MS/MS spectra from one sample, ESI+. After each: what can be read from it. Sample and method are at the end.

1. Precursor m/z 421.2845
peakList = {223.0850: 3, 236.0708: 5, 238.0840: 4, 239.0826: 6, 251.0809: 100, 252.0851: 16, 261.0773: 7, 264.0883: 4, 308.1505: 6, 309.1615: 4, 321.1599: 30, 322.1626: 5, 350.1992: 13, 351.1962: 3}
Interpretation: Likely formula C27H36N2O2 ([M+H]+, ion C27H37N2O2+). Likely class: Anthracenes. Confidence 0.96. Retention 10.0 min.
Candidates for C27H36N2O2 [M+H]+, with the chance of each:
- 1-(2-ethylhexylamino)-4-(pentylamino)anthracene-9,10-dione, CCCCCNc1ccc(NCC(CC)CCCC)c2c1C(=O)c1ccccc1C2=O (0.10)
- CCCCCCCCNc1ccc(NCCCCC)c2c1C(=O)c1ccccc1C2=O (in silico) (0.09)
- CCCCC(CC)CNc1ccc(NCCC(C)C)c2c1C(=O)c1ccccc1C2=O (0.09)
- something else (0.72)
Peaks:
- 236.0708 C15H10NO2+ loss of C12H27N
- 239.0826 C14H11N2O2+ loss of C13H26
- 251.0809 C15H11N2O2+ loss of C12H26
- 321.1599 C20H21N2O2+ loss of C7H16
- 350.1992 C22H26N2O2+•

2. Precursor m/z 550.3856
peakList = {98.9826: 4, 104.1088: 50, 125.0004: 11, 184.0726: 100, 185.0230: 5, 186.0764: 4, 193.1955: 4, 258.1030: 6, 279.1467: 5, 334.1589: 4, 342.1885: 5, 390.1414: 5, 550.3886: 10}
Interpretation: Lipid LPC 20:1 (C28H56NO7P, [M+H]+); chains and positions are not fixed. Confidence 0.96. Retention 7.5 min.
Peaks:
- 125.0004 C2H6O4P+
- 184.0726 C5H15NO4P+
- 193.1955 C14H25+
- 550.3886 C28H57NO7P+ (precursor)

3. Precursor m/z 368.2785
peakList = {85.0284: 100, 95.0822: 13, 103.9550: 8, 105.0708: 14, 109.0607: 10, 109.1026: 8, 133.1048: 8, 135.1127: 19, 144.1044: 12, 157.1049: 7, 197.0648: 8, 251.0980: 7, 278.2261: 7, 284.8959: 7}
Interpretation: Composition C21H38NO4+; not identified further. Confidence 0.99. Retention 6.2 min.
Peaks:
- 85.0284 C4H5O2+
- 105.0708 C8H9+

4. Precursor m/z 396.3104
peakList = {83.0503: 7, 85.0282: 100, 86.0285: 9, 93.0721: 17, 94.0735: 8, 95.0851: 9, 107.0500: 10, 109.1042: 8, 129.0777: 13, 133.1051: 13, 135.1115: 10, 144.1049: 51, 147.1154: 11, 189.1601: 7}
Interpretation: Composition C23H42NO4+; not identified further. Likely class: Fatty Acyls. Confidence 0.99. Retention 7.1 min.
Peaks:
- 85.0282 C4H5O2+
- 95.0851 C7H11+

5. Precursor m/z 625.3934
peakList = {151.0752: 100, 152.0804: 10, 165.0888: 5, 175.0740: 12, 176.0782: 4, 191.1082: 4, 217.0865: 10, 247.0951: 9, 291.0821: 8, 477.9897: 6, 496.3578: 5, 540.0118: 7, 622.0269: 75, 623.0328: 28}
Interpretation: Likely formula C34H56O10 ([M+H]+, ion C34H57O10+). Likely class: Prenol lipids. Confidence 0.90. Retention 6.5 min.
Peaks:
- 151.0752 C9H11O2+
- 175.0740 C11H11O2+
- 217.0865 C13H13O3+
- 247.0951 C14H15O4+

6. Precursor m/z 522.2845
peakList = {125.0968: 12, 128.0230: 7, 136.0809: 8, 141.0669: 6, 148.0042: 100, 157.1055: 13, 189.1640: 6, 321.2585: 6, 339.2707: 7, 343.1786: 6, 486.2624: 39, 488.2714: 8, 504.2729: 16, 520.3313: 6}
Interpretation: Composition C26H45NNaO6S+; not identified further. Confidence 1.00. Retention 4.9 min.
Candidates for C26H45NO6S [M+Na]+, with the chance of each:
- Taurodeoxycholic acid, CC(CCC(=O)NCCS(=O)(=O)O)C1CCC2C3CCC4CC(O)CCC4(C)C3CC(O)C12C (0.11)
- Taurochenodeoxycholic acid, CC(CCC(=O)NCCS(=O)(=O)O)C1CCC2C3C(O)CC4CC(O)CCC4(C)C3CCC12C (0.05)
- something else (0.84)
Peaks:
- 125.0968 C8H13O+
- 148.0042 C2H7NNaO3S+
- 189.1640 C14H21+
- 504.2729 C26H43NNaO5S+ loss of H2O

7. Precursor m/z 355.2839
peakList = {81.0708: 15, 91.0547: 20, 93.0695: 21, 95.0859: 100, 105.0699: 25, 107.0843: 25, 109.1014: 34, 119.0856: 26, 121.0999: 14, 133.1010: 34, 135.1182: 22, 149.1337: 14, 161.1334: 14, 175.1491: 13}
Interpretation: Likely formula C21H38O4 ([M+H]+, ion C21H39O4+). Likely class: Fatty Acyls. Confidence 0.96. Retention 7.7 min.
Peaks:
- 91.0547 C7H7+
- 93.0695 C7H9+
- 95.0859 C7H11+
- 105.0699 C8H9+
- 107.0843 C8H11+
- 109.1014 C8H13+
- 119.0856 C9H11+
- 133.1010 C10H13+

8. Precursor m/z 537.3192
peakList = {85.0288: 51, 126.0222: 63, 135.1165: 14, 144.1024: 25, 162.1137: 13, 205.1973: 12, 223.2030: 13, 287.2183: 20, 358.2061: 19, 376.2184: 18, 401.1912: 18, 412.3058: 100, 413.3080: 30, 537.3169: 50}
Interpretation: Likely formula C25H48N2O8S ([M+H]+, ion C25H49N2O8S+). Likely class: Fatty Acyls. Confidence 0.90. Retention 4.8 min.
Candidates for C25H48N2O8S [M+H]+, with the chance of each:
- C[N+](C)(C)CC(CC(=O)[O-])OC(=O)CCCCCCCCCCCCCCC(=O)NCCS(=O)(=O)O (in silico) (0.22)
- something else (0.78)
Peaks:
- 85.0288 C4H5O2+
- 126.0222 C2H8NO3S+
- 135.1165 C10H15+
- 144.1024 C7H14NO2+
- 358.2061 C18H32NO4S+ loss of C7H17NO4
- 412.3058 C23H42NO5+ loss of C2H7NO3S
- 537.3169 C25H49N2O8S+ (precursor)

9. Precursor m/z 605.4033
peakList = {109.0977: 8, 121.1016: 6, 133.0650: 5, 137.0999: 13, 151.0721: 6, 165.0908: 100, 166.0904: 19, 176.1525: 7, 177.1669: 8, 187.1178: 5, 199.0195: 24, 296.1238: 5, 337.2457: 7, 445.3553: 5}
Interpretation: Composition C35H57O8+; not identified further. Likely class: Prenol lipids. Confidence 0.94. Retention 7.6 min.
Peaks:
- 121.1016 C9H13+
- 133.0650 C9H9O+
- 165.0908 C10H13O2+

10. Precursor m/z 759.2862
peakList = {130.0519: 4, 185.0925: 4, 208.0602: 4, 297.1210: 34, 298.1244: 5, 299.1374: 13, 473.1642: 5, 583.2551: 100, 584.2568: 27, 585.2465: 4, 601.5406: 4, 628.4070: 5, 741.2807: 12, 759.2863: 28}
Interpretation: Likely formula C39H42N4O12 ([M+H]+, ion C39H43N4O12+). Likely class: Tetrapyrroles and derivatives. Confidence 0.90. Retention 5.0 min.
Peaks:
- 185.0925 C8H13N2O3+
- 208.0602 C10H10NO4+
- 299.1374 C17H19N2O3+
- 583.2551 C33H35N4O6+ loss of C6H8O6
- 759.2863 C39H43N4O12+ (precursor)

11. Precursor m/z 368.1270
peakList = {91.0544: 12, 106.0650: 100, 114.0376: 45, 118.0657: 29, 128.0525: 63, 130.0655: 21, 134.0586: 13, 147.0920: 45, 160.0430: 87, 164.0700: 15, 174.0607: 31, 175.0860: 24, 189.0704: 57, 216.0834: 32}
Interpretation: Likely formula C16H21N3O5S ([M+H]+, ion C16H22N3O5S+). Likely class: Carboxylic acids and derivatives. Confidence 0.94. Retention 2.6 min.
Candidates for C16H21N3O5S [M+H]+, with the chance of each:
- CC1(C)SC(C(NC(=O)C(N)c2ccccc2)C(=O)O)NC1C(=O)O (0.48)
- something else (0.52)
Peaks:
- 91.0544 C7H7+
- 106.0650 C7H8N+
- 114.0376 C5H8NS+
- 118.0657 C8H8N+
- 128.0525 C6H10NS+
- 130.0655 C9H8N+
- 147.0920 C9H11N2+
- 160.0430 C6H10NO2S+
- 164.0700 C9H10NO2+
- 175.0860 C10H11N2O+ loss of C6H11NO4S
- 189.0704 C15H9+ loss of CH13N3O5S
- 216.0834 C13H14NS+ loss of C3H8N2O5

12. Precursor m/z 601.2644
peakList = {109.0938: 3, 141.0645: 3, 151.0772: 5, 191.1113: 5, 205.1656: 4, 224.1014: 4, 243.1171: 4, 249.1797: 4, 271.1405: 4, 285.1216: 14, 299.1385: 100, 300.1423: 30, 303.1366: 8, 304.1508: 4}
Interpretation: Composition C33H37N4O7+; not identified further. Likely class: Tetrapyrroles and derivatives. Confidence 0.95. Retention 5.4 min.
Peaks:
- 205.1656 C8H21N4O2+
- 224.1014 C10H14N3O3+
- 249.1797 C11H25N2O4+
- 285.1216 C16H17N2O3+
- 299.1385 C17H19N2O3+
- 303.1366 C21H19O2+
- 304.1508 C12H22N3O6+

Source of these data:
Species: Mus musculus
Acquired on: maXis
Preparation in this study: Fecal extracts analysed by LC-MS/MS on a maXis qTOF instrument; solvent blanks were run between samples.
Method: maXis qTOF, LC-MS/MS
Material: feces
Treatment: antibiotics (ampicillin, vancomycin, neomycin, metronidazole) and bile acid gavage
Time: week 2, t=0
Project: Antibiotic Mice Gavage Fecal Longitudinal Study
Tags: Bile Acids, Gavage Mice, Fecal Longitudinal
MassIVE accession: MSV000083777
